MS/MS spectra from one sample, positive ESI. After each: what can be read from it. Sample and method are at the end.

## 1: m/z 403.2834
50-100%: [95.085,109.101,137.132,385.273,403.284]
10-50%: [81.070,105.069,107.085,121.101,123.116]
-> The ion is C25H39O4+. It comes off at 12.2 min.
Fragment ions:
  m/z 81.070 C6H9+
  m/z 95.085 C7H11+
  m/z 105.069 C8H9+
  m/z 107.085 C8H11+
  m/z 109.101 C8H13+
  m/z 121.101 C9H13+
  m/z 123.116 C9H15+
  m/z 385.273 C25H37O3+
  m/z 403.284 C25H39O4+ precursor

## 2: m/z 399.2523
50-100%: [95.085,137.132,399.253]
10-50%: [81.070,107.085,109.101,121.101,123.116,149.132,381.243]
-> The ion is C25H35O4+. Class: Prenol lipids. It comes off at 12.0 min.
Fragment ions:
  m/z 81.070 C6H9+
  m/z 95.085 C7H11+
  m/z 107.085 C8H11+
  m/z 109.101 C8H13+
  m/z 121.101 C9H13+
  m/z 123.116 C9H15+
  m/z 149.132 C11H17+
  m/z 381.243 C25H33O3+
  m/z 399.253 C25H35O4+ precursor

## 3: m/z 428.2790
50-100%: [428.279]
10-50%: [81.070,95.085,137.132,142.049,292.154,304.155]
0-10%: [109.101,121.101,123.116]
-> The ion is C26H38NO4+. Class: Prenol lipids. It comes off at 12.5 min.
Fragment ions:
  m/z 81.070 C6H9+
  m/z 95.085 C7H11+
  m/z 109.101 C8H13+
  m/z 121.101 C9H13+
  m/z 123.116 C9H15+
  m/z 142.049 C6H8NO3+
  m/z 292.154 C16H22NO4+
  m/z 304.155 C17H22NO4+
  m/z 428.279 C26H38NO4+ precursor

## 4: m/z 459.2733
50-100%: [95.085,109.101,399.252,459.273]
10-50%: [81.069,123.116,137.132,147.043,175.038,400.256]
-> The ion is C27H39O6+. It comes off at 12.7 min.
Fragment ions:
  m/z 81.069 C6H9+
  m/z 95.085 C7H11+
  m/z 109.101 C8H13+
  m/z 123.116 C9H15+
  m/z 147.043 C9H7O2+
  m/z 175.038 C10H7O3+
  m/z 399.252 C25H35O4+
  m/z 459.273 C27H39O6+ precursor

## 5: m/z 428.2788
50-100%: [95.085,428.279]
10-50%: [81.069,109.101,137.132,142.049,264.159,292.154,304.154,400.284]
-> The ion is C26H38NO4+. It comes off at 12.0 min.
Fragment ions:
  m/z 81.069 C6H9+
  m/z 95.085 C7H11+
  m/z 109.101 C8H13+
  m/z 142.049 C6H8NO3+
  m/z 264.159 C15H22NO3+
  m/z 292.154 C16H22NO4+
  m/z 304.154 C17H22NO4+
  m/z 400.284 C25H38NO3+
  m/z 428.279 C26H38NO4+ precursor

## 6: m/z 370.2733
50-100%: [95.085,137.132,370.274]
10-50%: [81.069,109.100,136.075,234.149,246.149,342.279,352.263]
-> The ion is C24H36NO2+. It comes off at 12.5 min.
Fragment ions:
  m/z 81.069 C6H9+
  m/z 95.085 C7H11+
  m/z 109.100 C8H13+
  m/z 136.075 C8H10NO+
  m/z 234.149 C14H20NO2+
  m/z 246.149 C15H20NO2+
  m/z 342.279 C23H36NO+
  m/z 352.263 C24H34NO+
  m/z 370.274 C24H36NO2+ precursor

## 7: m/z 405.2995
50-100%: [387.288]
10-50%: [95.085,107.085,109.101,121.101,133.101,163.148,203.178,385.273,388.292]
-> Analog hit: Deoxycholic acid | CC(CCC(=O)O)C1CCC2C3CCC4CC(O)CCC4(C)C3CC(O)C12C | [M+H-H2O]+ | delta +30.0106 | +CH2O. Ion formula C25H41O4+. The scaffold is a hypothesis. It comes off at 11.9 min.
Fragment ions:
  m/z 95.085 C7H11+
  m/z 107.085 C8H11+
  m/z 109.101 C8H13+
  m/z 121.101 C9H13+
  m/z 133.101 C10H13+
  m/z 163.148 C12H19+
  m/z 203.178 C15H23+
  m/z 387.288 C25H39O3+

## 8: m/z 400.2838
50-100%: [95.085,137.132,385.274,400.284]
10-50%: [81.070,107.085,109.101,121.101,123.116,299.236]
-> The ion is C25H38NO3+. It comes off at 12.2 min.
Fragment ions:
  m/z 81.070 C6H9+
  m/z 95.085 C7H11+
  m/z 107.085 C8H11+
  m/z 109.101 C8H13+
  m/z 121.101 C9H13+
  m/z 123.116 C9H15+
  m/z 299.236 C21H31O+
  m/z 400.284 C25H38NO3+ precursor

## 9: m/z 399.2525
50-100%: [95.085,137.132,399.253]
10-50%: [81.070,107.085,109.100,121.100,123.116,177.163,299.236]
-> The ion is C25H35O4+. Class: Prenol lipids. It comes off at 12.7 min.
Fragment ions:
  m/z 81.070 C6H9+
  m/z 95.085 C7H11+
  m/z 107.085 C8H11+
  m/z 109.100 C8H13+
  m/z 121.100 C9H13+
  m/z 123.116 C9H15+
  m/z 177.163 C13H21+
  m/z 299.236 C21H31O+
  m/z 399.253 C25H35O4+ precursor
Chance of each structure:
  manoalide, CC(=CCCC1=CCC(C2=CC(=O)OC2O)OC1O)CCC1=C(C)CCCC1(C)C as [M+H-H2O]+ 0.17
  CC(=CCCC(C=O)=CCC(O)C1=CC(=O)OC1O)CCC1=C(C)CCCC1(C)C as [M+H-H2O]+ 0.04
  CC(=CCCC1=CCC2OC1OC1OC(=O)C=C21)CCC1=C(C)CCCC1(C)C as [M+H]+ 0.04
  CC(C)=CCCC(C)=CCCC(C)=CCCC1=CCC2OC1OC1OC(=O)C=C21 as [M+H]+ 0.03
  other 0.72

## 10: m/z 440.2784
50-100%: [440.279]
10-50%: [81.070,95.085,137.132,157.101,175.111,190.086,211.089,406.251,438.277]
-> The ion is C25H39NNaO4+. Another ion of the same compound would help confirm this. It comes off at 12.3 min.
Fragment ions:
  m/z 81.070 C6H9+
  m/z 95.085 C7H11+
  m/z 157.101 C12H13+
  m/z 175.111 C12H15O+
  m/z 190.086 C11H12NO2+
  m/z 440.279 C25H39NNaO4+ precursor

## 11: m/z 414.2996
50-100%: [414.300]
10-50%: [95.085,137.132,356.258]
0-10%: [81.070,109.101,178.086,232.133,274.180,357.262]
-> The ion is C26H40NO3+. It comes off at 12.6 min.
Fragment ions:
  m/z 81.070 C6H9+
  m/z 95.085 C7H11+
  m/z 109.101 C8H13+
  m/z 178.086 C10H12NO2+
  m/z 232.133 C14H18NO2+
  m/z 274.180 C17H24NO2+
  m/z 356.258 C23H34NO2+
  m/z 414.300 C26H40NO3+ precursor

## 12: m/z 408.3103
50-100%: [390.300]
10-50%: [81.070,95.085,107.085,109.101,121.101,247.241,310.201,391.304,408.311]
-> The ion is C24H42NO4+. It comes off at 12.2 min.
Fragment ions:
  m/z 81.070 C6H9+
  m/z 95.085 C7H11+
  m/z 107.085 C8H11+
  m/z 109.101 C8H13+
  m/z 121.101 C9H13+
  m/z 247.241 C18H31+
  m/z 310.201 C17H28NO4+
  m/z 390.300 C24H40NO3+
  m/z 408.311 C24H42NO4+ precursor

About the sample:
Source: Dictyonella (sponge)
Setting: Solomon Islands
Method: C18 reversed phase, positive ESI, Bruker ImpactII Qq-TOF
Material: frozen sponge tissue
Extract: dichloromethane-methanol (1:1)
Title: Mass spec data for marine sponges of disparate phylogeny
